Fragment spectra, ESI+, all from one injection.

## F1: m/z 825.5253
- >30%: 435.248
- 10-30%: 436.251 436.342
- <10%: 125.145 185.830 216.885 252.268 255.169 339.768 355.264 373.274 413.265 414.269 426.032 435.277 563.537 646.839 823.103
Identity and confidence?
No confident match or formula. Eluted at 4.7 min.

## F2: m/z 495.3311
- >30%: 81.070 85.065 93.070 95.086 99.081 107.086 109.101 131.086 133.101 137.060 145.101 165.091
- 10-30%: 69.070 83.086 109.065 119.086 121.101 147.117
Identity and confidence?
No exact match. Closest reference: carbenoxolone, CC1(C(=O)O)CCC2(C)CCC3(C)C(=CC(=O)C4C5(C)CCC(OC(=O)CCC(=O)O)C(C)(C)C5CCC43C)C2C1 ([M+H]+ 571.3629), shifted by -76.0313 (-C6H4). (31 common, 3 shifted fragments) So [M+H]+ of C28H46O7. Treat the relationship as a lead only. Eluted at 4.6 min.
Annotated peaks: 69.070: C5H9+; 81.070: C6H9+; 83.086: C6H11+; 85.065: C5H9O+; 93.070: C7H9+; 95.086: C7H11+; 99.081: C6H11O+; 107.086: C8H11+; 109.065: C7H9O+; 109.101: C8H13+; 119.086: C9H11+; 121.101: C9H13+; 131.086: C10H11+; 133.101: C10H13+; 145.101: C11H13+; 147.117: C11H15+

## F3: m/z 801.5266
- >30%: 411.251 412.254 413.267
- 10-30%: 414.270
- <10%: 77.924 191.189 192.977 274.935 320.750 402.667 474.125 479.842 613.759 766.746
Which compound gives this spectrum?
Not annotated. Eluted at 4.8 min.

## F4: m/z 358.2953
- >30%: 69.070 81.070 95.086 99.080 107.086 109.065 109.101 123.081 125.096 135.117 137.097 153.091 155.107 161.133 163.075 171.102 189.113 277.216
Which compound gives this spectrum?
Ion formula probably C20H40NO4+. Eluted at 4.8 min.
Annotated peaks: 69.070: C5H9+; 81.070: C6H9+; 95.086: C7H11+; 99.080: C6H11O+; 107.086: C8H11+; 109.065: C7H9O+; 109.101: C8H13+; 123.081: C8H11O+; 125.096: C8H13O+; 135.117: C10H15+; 137.097: C9H13O+; 153.091: C9H13O2+; 155.107: C9H15O2+; 161.133: C12H17+; 163.075: C10H11O2+; 171.102: C9H15O3+; 189.113: C9H17O4+; 277.216: C18H29O2+ (C2H11NO2 lost)

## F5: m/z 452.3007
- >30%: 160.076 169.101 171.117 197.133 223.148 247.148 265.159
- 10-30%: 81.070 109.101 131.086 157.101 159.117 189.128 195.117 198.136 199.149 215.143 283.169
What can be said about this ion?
Ion formula C25H42NO6+; adduct and structure open. Eluted at 4.3 min.
Annotated peaks: 81.070: C6H9+; 109.101: C8H13+; 131.086: C10H11+; 157.101: C12H13+; 159.117: C12H15+; 160.076: C10H10NO+; 169.101: C13H13+; 171.117: C13H15+; 189.128: C13H17O+; 195.117: C15H15+; 197.133: C15H17+; 199.149: C15H19+; 215.143: C15H19O+; 223.148: C17H19+; 247.148: C19H19+

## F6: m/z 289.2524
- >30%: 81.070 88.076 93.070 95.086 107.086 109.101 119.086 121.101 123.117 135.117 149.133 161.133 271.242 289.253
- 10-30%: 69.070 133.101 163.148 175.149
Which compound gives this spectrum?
Ion formula C20H33O+; adduct and structure open. Eluted at 4.4 min.
Annotated peaks: 69.070: C5H9+; 81.070: C6H9+; 93.070: C7H9+; 95.086: C7H11+; 107.086: C8H11+; 109.101: C8H13+; 119.086: C9H11+; 121.101: C9H13+; 123.117: C9H15+; 133.101: C10H13+; 135.117: C10H15+; 149.133: C11H17+; 161.133: C12H17+; 163.148: C12H19+; 175.149: C13H19+; 271.242: C20H31+ (H2O lost); 289.253: C20H33O+ precursor

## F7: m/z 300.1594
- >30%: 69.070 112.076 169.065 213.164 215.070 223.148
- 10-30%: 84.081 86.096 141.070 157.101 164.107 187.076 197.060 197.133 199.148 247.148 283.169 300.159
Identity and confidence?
Ion C18H22NO3+, likely [M+H]+ of C18H21NO3; structure open. Eluted at 4.2 min.
Candidates for C18H21NO3 [M+H]+, with the chance of each: O=C(C=CC=CC=Cc1ccc(O)c(O)c1)N1CCCCC1, p=45%; O=C(CC=CC=Cc1ccc2c(c1)OCO2)N1CCCCC1, p=9%; something else, p=46%
Annotated peaks: 69.070: C5H9+; 84.081: C5H10N+; 86.096: C5H12N+; 112.076: C6H10NO+; 141.070: C11H9+; 157.101: C12H13+; 164.107: C10H14NO+; 169.065: C12H9O+; 187.076: C12H11O2+; 197.060: C13H9O2+; 197.133: C15H17+; 199.148: C15H19+; 213.164: C16H21+ (C2HNO3 lost); 215.070: C13H11O3+ (C5H11N lost); 223.148: C17H19+ (CH3NO3 lost); 300.159: C18H22NO3+ precursor

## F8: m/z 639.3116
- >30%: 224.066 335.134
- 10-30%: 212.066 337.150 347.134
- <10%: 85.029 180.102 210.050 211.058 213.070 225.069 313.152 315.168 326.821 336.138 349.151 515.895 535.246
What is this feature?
Unassigned. Eluted at 4.4 min.

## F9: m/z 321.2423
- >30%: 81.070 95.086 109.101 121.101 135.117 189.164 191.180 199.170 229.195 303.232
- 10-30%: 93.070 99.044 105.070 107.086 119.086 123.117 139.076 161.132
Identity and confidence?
Level 3: related to the [M+H]+ ion of Sclareolide, CC1(C)CCCC2(C)C1CCC1(C)OC(=O)CC12, with +C4H6O (+70.0419 Da). 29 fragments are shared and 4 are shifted. That gives C20H32O3 ([M+H]+). Treat the relationship as a lead only. Eluted at 4.5 min.
Annotated peaks: 81.070: C6H9+; 93.070: C7H9+; 95.086: C7H11+; 107.086: C8H11+; 109.101: C8H13+; 119.086: C9H11+; 121.101: C9H13+; 123.117: C9H15+; 135.117: C10H15+; 139.076: C8H11O2+; 161.132: C12H17+; 189.164: C14H21+; 191.180: C14H23+; 303.232: C20H31O2+ (H2O lost)

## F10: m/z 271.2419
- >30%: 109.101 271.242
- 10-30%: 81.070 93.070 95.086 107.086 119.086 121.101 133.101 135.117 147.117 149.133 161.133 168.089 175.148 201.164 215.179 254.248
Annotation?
Ion formula C20H31+; adduct and structure open. Eluted at 4.4 min.
Annotated peaks: 81.070: C6H9+; 93.070: C7H9+; 95.086: C7H11+; 107.086: C8H11+; 109.101: C8H13+; 119.086: C9H11+; 121.101: C9H13+; 133.101: C10H13+; 135.117: C10H15+; 147.117: C11H15+; 149.133: C11H17+; 161.133: C12H17+; 175.148: C13H19+ (C7H12 lost); 201.164: C15H21+ (C5H10 lost); 215.179: C16H23+ (C4H8 lost); 271.242: C20H31+ precursor

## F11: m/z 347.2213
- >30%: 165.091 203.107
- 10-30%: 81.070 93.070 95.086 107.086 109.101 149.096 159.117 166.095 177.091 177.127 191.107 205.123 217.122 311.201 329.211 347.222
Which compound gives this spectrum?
Ion formula C21H31O4+; adduct and structure open. Eluted at 4.8 min.
Annotated peaks: 81.070: C6H9+; 93.070: C7H9+; 95.086: C7H11+; 107.086: C8H11+; 109.101: C8H13+; 149.096: C10H13O+; 159.117: C12H15+; 165.091: C10H13O2+; 177.091: C11H13O2+; 177.127: C12H17O+; 191.107: C12H15O2+; 203.107: C13H15O2+; 205.123: C13H17O2+; 217.122: C14H17O2+; 311.201: C21H27O2+ (2 H2O lost); 329.211: C21H29O3+ (H2O lost); 347.222: C21H31O4+ precursor

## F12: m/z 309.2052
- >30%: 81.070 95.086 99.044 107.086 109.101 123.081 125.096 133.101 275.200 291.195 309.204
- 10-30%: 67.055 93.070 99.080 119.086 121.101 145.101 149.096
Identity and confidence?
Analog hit: FA 18:2;O3 | [M+H-H2O]+ | delta -2.0157 | -H2. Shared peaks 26, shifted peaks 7. That gives C18H29O4+. Treat the relationship as a lead only. Eluted at 4.3 min.
Annotated peaks: 67.055: C5H7+; 81.070: C6H9+; 93.070: C7H9+; 95.086: C7H11+; 107.086: C8H11+; 109.101: C8H13+; 119.086: C9H11+; 121.101: C9H13+; 123.081: C8H11O+; 125.096: C8H13O+; 133.101: C10H13+; 145.101: C11H13+; 149.096: C10H13O+; 291.195: C18H27O3+ (H2O lost); 309.204: C18H29O4+ precursor
